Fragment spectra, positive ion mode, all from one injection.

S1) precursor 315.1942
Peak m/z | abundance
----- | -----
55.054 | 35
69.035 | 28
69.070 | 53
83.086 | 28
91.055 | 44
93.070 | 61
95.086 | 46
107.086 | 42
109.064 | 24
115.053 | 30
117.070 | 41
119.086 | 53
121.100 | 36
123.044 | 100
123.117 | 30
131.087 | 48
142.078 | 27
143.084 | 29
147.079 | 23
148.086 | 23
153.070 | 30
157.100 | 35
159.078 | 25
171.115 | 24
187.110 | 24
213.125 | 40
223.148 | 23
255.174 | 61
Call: The ion is C20H27O3+. It comes off at 738 s.
Peak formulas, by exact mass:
  55.054: C4H7+
  69.070: C5H9+
  83.086: C6H11+
  91.055: C7H7+
  93.070: C7H9+
  95.086: C7H11+
  107.086: C8H11+
  117.070: C9H9+
  119.086: C9H11+
  123.044: C7H7O2+
  123.117: C9H15+
  131.087: C10H11+
  142.078: C11H10+•
  153.070: C12H9+
  157.100: C12H13+
  223.148: C17H19+ (C3H8O3 lost)
  255.174: C18H23O+ (C2H4O2 lost)
Candidates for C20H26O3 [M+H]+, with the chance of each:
  4-Oxoretinoic acid, CC(C=CC1=C(C)C(=O)CCC1(C)C)=CC=CC(C)=CC(=O)O (0.16)
  Jolkinolide A, CC1=C2C(=CC3C4(C)CCCC(C)(C)C4CCC34OC24)OC1=O (0.03)
  something else (0.81)

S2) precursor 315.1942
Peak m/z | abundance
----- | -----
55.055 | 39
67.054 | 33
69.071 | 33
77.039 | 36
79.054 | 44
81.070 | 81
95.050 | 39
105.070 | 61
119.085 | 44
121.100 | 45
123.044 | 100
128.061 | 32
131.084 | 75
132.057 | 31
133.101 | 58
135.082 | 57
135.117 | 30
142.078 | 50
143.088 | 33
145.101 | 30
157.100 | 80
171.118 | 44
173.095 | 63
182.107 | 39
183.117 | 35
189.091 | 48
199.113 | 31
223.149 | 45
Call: The ion is C20H27O3+. It comes off at 742 s.
Peak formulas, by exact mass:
  55.055: C4H7+
  67.054: C5H7+
  69.071: C5H9+
  77.039: C6H5+
  79.054: C6H7+
  81.070: C6H9+
  95.050: C6H7O+
  105.070: C8H9+
  123.044: C7H7O2+
  132.057: C9H8O+•
  133.101: C10H13+
  135.117: C10H15+
  142.078: C11H10+•
  145.101: C11H13+
  171.118: C13H15+
  173.095: C12H13O+
  183.117: C14H15+
  189.091: C12H13O2+
  223.149: C17H19+ (C3H8O3 lost)

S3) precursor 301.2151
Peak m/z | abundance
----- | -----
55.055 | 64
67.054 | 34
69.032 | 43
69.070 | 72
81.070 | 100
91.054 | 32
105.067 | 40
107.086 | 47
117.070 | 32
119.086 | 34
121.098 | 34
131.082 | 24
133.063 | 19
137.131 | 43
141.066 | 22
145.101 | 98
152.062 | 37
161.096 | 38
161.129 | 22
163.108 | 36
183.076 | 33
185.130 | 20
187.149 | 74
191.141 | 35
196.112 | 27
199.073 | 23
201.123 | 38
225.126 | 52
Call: The ion is C20H29O2+. It comes off at 738 s.
Peak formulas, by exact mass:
  55.055: C4H7+
  67.054: C5H7+
  69.070: C5H9+
  81.070: C6H9+
  91.054: C7H7+
  107.086: C8H11+
  117.070: C9H9+
  119.086: C9H11+
  145.101: C11H13+
  152.062: C12H8+•
  161.096: C11H13O+
  187.149: C14H19+

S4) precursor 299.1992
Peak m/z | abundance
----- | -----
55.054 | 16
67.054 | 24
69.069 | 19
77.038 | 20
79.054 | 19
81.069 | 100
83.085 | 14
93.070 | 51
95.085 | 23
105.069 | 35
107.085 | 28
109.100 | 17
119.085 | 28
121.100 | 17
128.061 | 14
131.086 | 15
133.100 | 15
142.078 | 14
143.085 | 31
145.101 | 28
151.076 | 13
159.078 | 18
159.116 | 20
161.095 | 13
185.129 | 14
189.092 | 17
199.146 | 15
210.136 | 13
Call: The ion is C20H27O2+. It comes off at 753 s.
Peak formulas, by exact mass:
  55.054: C4H7+
  67.054: C5H7+
  69.069: C5H9+
  77.038: C6H5+
  79.054: C6H7+
  81.069: C6H9+
  83.085: C6H11+
  93.070: C7H9+
  95.085: C7H11+
  105.069: C8H9+
  107.085: C8H11+
  119.085: C9H11+
  131.086: C10H11+
  133.100: C10H13+
  142.078: C11H10+•
  143.085: C11H11+
  145.101: C11H13+
  151.076: C9H11O2+
  159.116: C12H15+
  161.095: C11H13O+
  189.092: C12H13O2+

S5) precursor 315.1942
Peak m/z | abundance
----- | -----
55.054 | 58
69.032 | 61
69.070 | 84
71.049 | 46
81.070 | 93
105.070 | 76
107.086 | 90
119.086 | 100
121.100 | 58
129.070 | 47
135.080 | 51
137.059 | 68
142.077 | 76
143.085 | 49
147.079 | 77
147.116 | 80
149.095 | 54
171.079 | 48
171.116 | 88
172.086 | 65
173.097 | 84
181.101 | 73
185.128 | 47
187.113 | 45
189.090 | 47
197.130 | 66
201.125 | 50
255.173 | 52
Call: The ion is C20H27O3+. It comes off at 733 s.
Peak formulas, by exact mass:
  55.054: C4H7+
  69.070: C5H9+
  71.049: C4H7O+
  81.070: C6H9+
  105.070: C8H9+
  107.086: C8H11+
  119.086: C9H11+
  129.070: C10H9+
  135.080: C9H11O+
  137.059: C8H9O2+
  143.085: C11H11+
  147.116: C11H15+
  173.097: C12H13O+
  181.101: C14H13+
  189.090: C12H13O2+

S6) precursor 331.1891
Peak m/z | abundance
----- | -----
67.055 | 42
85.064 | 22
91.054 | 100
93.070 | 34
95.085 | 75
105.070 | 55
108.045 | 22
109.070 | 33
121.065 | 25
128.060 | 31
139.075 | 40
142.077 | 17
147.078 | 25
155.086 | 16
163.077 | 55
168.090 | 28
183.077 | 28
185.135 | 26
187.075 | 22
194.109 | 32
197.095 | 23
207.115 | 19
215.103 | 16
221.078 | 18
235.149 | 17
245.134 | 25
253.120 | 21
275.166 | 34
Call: The ion is C20H27O4+. It comes off at 735 s.
Peak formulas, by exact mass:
  85.064: C5H9O+
  91.054: C7H7+
  93.070: C7H9+
  95.085: C7H11+
  105.070: C8H9+
  121.065: C8H9O+
  139.075: C8H11O2+
  142.077: C11H10+•
  155.086: C12H11+
  187.075: C12H11O2+
  194.109: C15H14+•
  197.095: C14H13O+
  235.149: C18H19+ (C2H8O4 lost)
  245.134: C19H17+ (CH10O4 lost)
  275.166: C17H23O3+ (C3H4O lost)

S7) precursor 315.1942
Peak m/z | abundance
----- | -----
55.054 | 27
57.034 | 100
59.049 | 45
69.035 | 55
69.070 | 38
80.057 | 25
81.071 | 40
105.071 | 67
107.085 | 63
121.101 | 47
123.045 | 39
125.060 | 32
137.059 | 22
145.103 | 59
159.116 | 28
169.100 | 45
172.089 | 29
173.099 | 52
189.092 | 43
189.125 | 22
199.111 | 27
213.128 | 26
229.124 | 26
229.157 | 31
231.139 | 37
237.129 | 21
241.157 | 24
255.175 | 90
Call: The ion is C20H27O3+. It comes off at 747 s.
Peak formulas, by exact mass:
  55.054: C4H7+
  57.034: C3H5O+
  59.049: C3H7O+
  69.070: C5H9+
  81.071: C6H9+
  107.085: C8H11+
  123.045: C7H7O2+
  125.060: C7H9O2+
  172.089: C12H12O+•
  189.092: C12H13O2+
  213.128: C15H17O+
  231.139: C15H19O2+ (C5H8O lost)
  237.129: C17H17O+ (C3H10O2 lost)
  255.175: C18H23O+ (C2H4O2 lost)

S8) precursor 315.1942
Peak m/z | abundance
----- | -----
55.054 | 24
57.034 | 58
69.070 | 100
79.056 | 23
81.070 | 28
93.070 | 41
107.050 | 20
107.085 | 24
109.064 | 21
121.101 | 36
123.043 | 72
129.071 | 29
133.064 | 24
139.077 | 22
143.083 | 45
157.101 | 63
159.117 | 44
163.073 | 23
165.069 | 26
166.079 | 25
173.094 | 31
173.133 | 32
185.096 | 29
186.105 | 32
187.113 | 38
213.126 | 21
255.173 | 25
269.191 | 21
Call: The ion is C20H27O3+. It comes off at 741 s.
Peak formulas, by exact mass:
  55.054: C4H7+
  57.034: C3H5O+
  69.070: C5H9+
  81.070: C6H9+
  93.070: C7H9+
  107.050: C7H7O+
  107.085: C8H11+
  109.064: C7H9O+
  129.071: C10H9+
  133.064: C9H9O+
  157.101: C12H13+
  159.117: C12H15+
  165.069: C13H9+
  173.133: C13H17+
  185.096: C13H13O+
  186.105: C13H14O+•
  187.113: C13H15O+
  255.173: C18H23O+ (C2H4O2 lost)
  269.191: C19H25O+ (CH2O2 lost)
Candidates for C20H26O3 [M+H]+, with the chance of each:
  4-Oxoretinoic acid, CC(C=CC1=C(C)C(=O)CCC1(C)C)=CC=CC(C)=CC(=O)O (0.45)
  something else (0.55)

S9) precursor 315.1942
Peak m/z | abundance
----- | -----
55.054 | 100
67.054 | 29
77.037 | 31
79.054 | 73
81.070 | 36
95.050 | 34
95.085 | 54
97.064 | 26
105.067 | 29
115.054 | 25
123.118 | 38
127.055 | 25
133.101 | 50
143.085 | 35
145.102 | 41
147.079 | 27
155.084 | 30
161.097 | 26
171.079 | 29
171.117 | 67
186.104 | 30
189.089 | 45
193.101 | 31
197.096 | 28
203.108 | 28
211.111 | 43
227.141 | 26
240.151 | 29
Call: The ion is C20H27O3+. It comes off at 734 s.
Peak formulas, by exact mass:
  55.054: C4H7+
  67.054: C5H7+
  79.054: C6H7+
  81.070: C6H9+
  95.050: C6H7O+
  95.085: C7H11+
  115.054: C9H7+
  127.055: C10H7+
  133.101: C10H13+
  143.085: C11H11+
  145.102: C11H13+
  171.117: C13H15+
  186.104: C13H14O+•
  197.096: C14H13O+
  211.111: C15H15O+
  240.151: C17H20O+•

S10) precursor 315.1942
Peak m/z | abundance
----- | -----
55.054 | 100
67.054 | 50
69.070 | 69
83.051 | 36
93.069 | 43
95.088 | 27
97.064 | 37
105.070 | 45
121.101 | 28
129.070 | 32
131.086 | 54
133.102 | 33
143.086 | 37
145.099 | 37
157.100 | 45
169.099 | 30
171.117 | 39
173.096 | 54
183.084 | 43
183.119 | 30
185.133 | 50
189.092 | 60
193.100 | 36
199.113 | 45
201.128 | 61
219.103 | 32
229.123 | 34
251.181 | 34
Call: The ion is C20H27O3+. It comes off at 730 s.
Peak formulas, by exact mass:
  55.054: C4H7+
  67.054: C5H7+
  69.070: C5H9+
  93.069: C7H9+
  105.070: C8H9+
  129.070: C10H9+
  131.086: C10H11+
  143.086: C11H11+
  171.117: C13H15+
  173.096: C12H13O+
  185.133: C14H17+
  189.092: C12H13O2+
  201.128: C14H17O+
  229.123: C15H17O2+ (C5H10O lost)

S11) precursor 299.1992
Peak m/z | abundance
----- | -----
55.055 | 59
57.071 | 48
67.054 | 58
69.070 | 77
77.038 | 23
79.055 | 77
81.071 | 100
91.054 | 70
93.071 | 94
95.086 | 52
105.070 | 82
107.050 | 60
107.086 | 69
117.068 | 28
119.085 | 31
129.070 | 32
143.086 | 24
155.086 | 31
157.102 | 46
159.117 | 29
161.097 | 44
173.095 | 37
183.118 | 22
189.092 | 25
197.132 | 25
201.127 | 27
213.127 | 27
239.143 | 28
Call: The ion is C20H27O2+. It comes off at 752 s.
Peak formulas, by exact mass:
  57.071: C4H9+
  67.054: C5H7+
  69.070: C5H9+
  77.038: C6H5+
  79.055: C6H7+
  81.071: C6H9+
  91.054: C7H7+
  93.071: C7H9+
  95.086: C7H11+
  105.070: C8H9+
  107.086: C8H11+
  119.085: C9H11+
  129.070: C10H9+
  143.086: C11H11+
  155.086: C12H11+
  159.117: C12H15+
  161.097: C11H13O+
  183.118: C14H15+
  189.092: C12H13O2+
  197.132: C15H17+
  201.127: C14H17O+ (C6H10O lost)
  213.127: C15H17O+ (C5H10O lost)
  239.143: C17H19O+ (C3H8O lost)

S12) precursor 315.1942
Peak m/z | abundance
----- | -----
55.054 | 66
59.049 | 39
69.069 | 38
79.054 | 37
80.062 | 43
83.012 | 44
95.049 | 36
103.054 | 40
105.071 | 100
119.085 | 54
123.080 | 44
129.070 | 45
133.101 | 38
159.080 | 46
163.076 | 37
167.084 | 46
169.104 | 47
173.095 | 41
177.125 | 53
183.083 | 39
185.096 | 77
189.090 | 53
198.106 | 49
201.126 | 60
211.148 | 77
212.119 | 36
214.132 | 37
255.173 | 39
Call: The ion is C20H27O3+. It comes off at 729 s.
Peak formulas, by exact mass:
  55.054: C4H7+
  59.049: C3H7O+
  69.069: C5H9+
  79.054: C6H7+
  83.012: C4H3O2+
  95.049: C6H7O+
  103.054: C8H7+
  105.071: C8H9+
  119.085: C9H11+
  123.080: C8H11O+
  129.070: C10H9+
  133.101: C10H13+
  159.080: C11H11O+
  163.076: C10H11O2+
  185.096: C13H13O+
  211.148: C16H19+

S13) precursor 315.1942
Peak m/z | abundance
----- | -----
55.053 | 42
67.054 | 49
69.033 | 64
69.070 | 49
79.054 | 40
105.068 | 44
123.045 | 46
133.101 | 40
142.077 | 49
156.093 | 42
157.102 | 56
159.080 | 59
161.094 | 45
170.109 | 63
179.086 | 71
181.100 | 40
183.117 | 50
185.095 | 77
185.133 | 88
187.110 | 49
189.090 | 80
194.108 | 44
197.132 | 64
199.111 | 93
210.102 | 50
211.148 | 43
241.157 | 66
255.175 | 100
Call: The ion is C20H27O3+. It comes off at 721 s.
Peak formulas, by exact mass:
  55.053: C4H7+
  67.054: C5H7+
  69.033: C4H5O+
  69.070: C5H9+
  79.054: C6H7+
  123.045: C7H7O2+
  133.101: C10H13+
  142.077: C11H10+•
  156.093: C12H12+•
  157.102: C12H13+
  159.080: C11H11O+
  170.109: C13H14+•
  183.117: C14H15+
  185.095: C13H13O+
  185.133: C14H17+
  197.132: C15H17+
  199.111: C14H15O+
  211.148: C16H19+
  255.175: C18H23O+ (C2H4O2 lost)

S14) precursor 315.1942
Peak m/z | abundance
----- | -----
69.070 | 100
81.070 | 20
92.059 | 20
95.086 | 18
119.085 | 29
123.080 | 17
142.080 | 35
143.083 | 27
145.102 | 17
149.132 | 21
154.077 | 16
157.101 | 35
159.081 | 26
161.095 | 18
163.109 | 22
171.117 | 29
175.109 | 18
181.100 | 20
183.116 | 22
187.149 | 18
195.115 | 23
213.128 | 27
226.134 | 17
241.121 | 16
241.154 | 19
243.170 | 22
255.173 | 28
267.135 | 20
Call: The ion is C20H27O3+. It comes off at 761 s.
Peak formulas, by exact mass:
  69.070: C5H9+
  81.070: C6H9+
  95.086: C7H11+
  119.085: C9H11+
  123.080: C8H11O+
  145.102: C11H13+
  149.132: C11H17+
  154.077: C12H10+•
  157.101: C12H13+
  159.081: C11H11O+
  171.117: C13H15+
  183.116: C14H15+
  187.149: C14H19+
  213.128: C15H17O+
  226.134: C16H18O+•
  255.173: C18H23O+ (C2H4O2 lost)

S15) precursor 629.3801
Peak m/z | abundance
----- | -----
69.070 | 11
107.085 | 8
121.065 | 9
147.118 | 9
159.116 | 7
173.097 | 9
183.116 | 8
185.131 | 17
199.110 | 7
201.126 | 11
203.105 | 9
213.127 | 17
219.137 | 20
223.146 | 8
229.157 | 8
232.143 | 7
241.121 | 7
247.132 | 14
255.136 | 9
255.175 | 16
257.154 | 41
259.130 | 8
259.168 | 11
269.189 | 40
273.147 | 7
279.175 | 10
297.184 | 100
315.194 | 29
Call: The ion is C40H53O6+. It comes off at 762 s.
Peak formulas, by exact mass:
  69.070: C5H9+
  107.085: C8H11+
  121.065: C8H9O+
  147.118: C11H15+
  159.116: C12H15+
  173.097: C12H13O+
  213.127: C15H17O+
  219.137: C14H19O2+
  247.132: C15H19O3+
  255.175: C18H23O+
  257.154: C17H21O2+
  269.189: C19H25O+
  279.175: C20H23O+
  297.184: C20H25O2+

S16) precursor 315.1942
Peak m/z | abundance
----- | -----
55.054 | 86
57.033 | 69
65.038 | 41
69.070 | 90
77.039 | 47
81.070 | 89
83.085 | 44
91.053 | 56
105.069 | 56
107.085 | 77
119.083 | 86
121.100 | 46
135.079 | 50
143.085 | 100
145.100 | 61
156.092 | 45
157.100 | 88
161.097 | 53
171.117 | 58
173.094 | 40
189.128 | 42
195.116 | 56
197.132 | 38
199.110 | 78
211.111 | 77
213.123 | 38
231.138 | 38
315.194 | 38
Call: The ion is C20H27O3+. It comes off at 726 s.
Peak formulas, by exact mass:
  55.054: C4H7+
  57.033: C3H5O+
  65.038: C5H5+
  69.070: C5H9+
  77.039: C6H5+
  81.070: C6H9+
  83.085: C6H11+
  107.085: C8H11+
  143.085: C11H11+
  145.100: C11H13+
  171.117: C13H15+
  189.128: C13H17O+
  195.116: C15H15+
  197.132: C15H17+
  211.111: C15H15O+
  231.138: C15H19O2+ (C5H8O lost)
  315.194: C20H27O3+ precursor

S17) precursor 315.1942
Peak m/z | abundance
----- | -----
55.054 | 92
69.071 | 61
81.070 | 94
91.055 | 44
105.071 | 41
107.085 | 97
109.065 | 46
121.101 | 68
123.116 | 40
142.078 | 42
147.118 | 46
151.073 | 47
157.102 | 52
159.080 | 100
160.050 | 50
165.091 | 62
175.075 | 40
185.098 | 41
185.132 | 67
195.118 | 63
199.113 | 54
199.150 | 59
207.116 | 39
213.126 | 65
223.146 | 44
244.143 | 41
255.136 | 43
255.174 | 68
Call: The ion is C20H27O3+. It comes off at 752 s.
Peak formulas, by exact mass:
  55.054: C4H7+
  81.070: C6H9+
  105.071: C8H9+
  107.085: C8H11+
  109.065: C7H9O+
  123.116: C9H15+
  142.078: C11H10+•
  147.118: C11H15+
  159.080: C11H11O+
  165.091: C10H13O2+
  175.075: C11H11O2+
  185.132: C14H17+
  255.174: C18H23O+ (C2H4O2 lost)

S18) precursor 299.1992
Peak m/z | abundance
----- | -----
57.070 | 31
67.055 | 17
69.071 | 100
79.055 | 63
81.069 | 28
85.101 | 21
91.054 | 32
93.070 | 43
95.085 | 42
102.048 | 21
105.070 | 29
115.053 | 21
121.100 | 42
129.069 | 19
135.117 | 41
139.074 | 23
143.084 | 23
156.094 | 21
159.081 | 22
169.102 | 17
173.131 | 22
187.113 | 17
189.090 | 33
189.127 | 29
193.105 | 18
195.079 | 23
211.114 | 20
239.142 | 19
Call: The ion is C20H27O2+. It comes off at 748 s.
Peak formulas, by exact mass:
  57.070: C4H9+
  67.055: C5H7+
  69.071: C5H9+
  79.055: C6H7+
  81.069: C6H9+
  85.101: C6H13+
  91.054: C7H7+
  93.070: C7H9+
  95.085: C7H11+
  105.070: C8H9+
  115.053: C9H7+
  135.117: C10H15+
  156.094: C12H12+•
  159.081: C11H11O+
  169.102: C13H13+
  187.113: C13H15O+
  189.090: C12H13O2+
  189.127: C13H17O+
Candidates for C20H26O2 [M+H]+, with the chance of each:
  C#CCCC=C(C)C(C#C)OC(=O)C1C(C=C(C)C)C1(C)C (0.04)
  C#CC(C=CC1C=CCC1)OC(=O)C1C(C=C(C)C)C1(C)C (0.04)
  Norethindrone, C#CC1(O)CCC2C3CCC4=CC(=O)CCC4C3CCC21C (0.03)
  something else (0.89)

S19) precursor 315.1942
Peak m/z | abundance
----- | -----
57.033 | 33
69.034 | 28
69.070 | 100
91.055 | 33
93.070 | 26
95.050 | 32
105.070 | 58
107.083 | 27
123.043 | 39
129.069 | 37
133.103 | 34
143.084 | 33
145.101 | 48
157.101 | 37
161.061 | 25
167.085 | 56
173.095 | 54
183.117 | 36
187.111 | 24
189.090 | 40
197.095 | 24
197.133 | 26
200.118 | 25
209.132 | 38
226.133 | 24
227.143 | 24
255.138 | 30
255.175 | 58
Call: The ion is C20H27O3+. It comes off at 743 s.
Peak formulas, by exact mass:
  57.033: C3H5O+
  69.034: C4H5O+
  69.070: C5H9+
  91.055: C7H7+
  93.070: C7H9+
  105.070: C8H9+
  129.069: C10H9+
  145.101: C11H13+
  157.101: C12H13+
  161.061: C10H9O2+
  167.085: C13H11+
  183.117: C14H15+
  197.133: C15H17+
  209.132: C16H17+
  227.143: C16H19O+ (C4H8O2 lost)
  255.138: C17H19O2+ (C3H8O lost)
  255.175: C18H23O+ (C2H4O2 lost)

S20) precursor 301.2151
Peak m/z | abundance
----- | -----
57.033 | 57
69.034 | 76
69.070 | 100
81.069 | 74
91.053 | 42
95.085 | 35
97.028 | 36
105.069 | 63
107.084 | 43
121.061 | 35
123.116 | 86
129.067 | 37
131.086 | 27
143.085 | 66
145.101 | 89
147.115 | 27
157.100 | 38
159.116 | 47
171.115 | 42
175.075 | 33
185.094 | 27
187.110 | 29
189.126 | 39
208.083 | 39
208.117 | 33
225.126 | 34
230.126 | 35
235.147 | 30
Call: The ion is C20H29O2+. It comes off at 761 s.
Peak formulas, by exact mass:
  57.033: C3H5O+
  69.034: C4H5O+
  69.070: C5H9+
  81.069: C6H9+
  95.085: C7H11+
  97.028: C5H5O2+
  123.116: C9H15+
  131.086: C10H11+
  145.101: C11H13+
  157.100: C12H13+
  175.075: C11H11O2+
  235.147: C18H19+ (C2H10O2 lost)
Candidates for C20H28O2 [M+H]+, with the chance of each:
  Etynodiol, C#CC1(O)CCC2C3CCC4=CC(O)CCC4C3CCC21C (0.10)
  something else (0.90)

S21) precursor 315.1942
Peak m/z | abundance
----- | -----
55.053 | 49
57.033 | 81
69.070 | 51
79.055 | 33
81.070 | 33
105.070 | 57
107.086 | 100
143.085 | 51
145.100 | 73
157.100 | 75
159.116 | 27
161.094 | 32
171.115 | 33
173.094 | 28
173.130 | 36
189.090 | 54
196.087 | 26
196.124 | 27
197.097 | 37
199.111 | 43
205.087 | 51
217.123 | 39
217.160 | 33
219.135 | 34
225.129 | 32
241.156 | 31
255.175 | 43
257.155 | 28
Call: The ion is C20H27O3+. It comes off at 728 s.
Peak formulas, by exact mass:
  57.033: C3H5O+
  69.070: C5H9+
  81.070: C6H9+
  105.070: C8H9+
  107.086: C8H11+
  143.085: C11H11+
  145.100: C11H13+
  159.116: C12H15+
  189.090: C12H13O2+
  196.087: C14H12O+•
  196.124: C15H16+•
  197.097: C14H13O+
  217.123: C14H17O2+ (C6H10O lost)
  255.175: C18H23O+ (C2H4O2 lost)
  257.155: C17H21O2+ (C3H6O lost)

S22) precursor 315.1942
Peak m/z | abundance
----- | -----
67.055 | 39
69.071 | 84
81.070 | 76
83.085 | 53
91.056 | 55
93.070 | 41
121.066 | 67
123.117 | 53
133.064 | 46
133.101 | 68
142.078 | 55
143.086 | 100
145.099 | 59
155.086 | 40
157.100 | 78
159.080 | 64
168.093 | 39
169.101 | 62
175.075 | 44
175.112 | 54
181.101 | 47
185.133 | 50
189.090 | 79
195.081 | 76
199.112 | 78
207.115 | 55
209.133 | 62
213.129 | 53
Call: The ion is C20H27O3+. It comes off at 722 s.
Peak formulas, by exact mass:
  81.070: C6H9+
  83.085: C6H11+
  93.070: C7H9+
  123.117: C9H15+
  133.064: C9H9O+
  133.101: C10H13+
  142.078: C11H10+•
  143.086: C11H11+
  155.086: C12H11+
  157.100: C12H13+
  159.080: C11H11O+
  168.093: C13H12+•
  169.101: C13H13+
  175.075: C11H11O2+
  175.112: C12H15O+
  181.101: C14H13+
  185.133: C14H17+
  199.112: C14H15O+
  209.133: C16H17+

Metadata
Source: Sandwithia guyanensis
Instrument: 6520 Quadrupole Time-of-Flight LC/MS
Preparation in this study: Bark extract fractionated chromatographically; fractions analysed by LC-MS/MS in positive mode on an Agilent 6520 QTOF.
Fraction: F6
Material: bark
Title: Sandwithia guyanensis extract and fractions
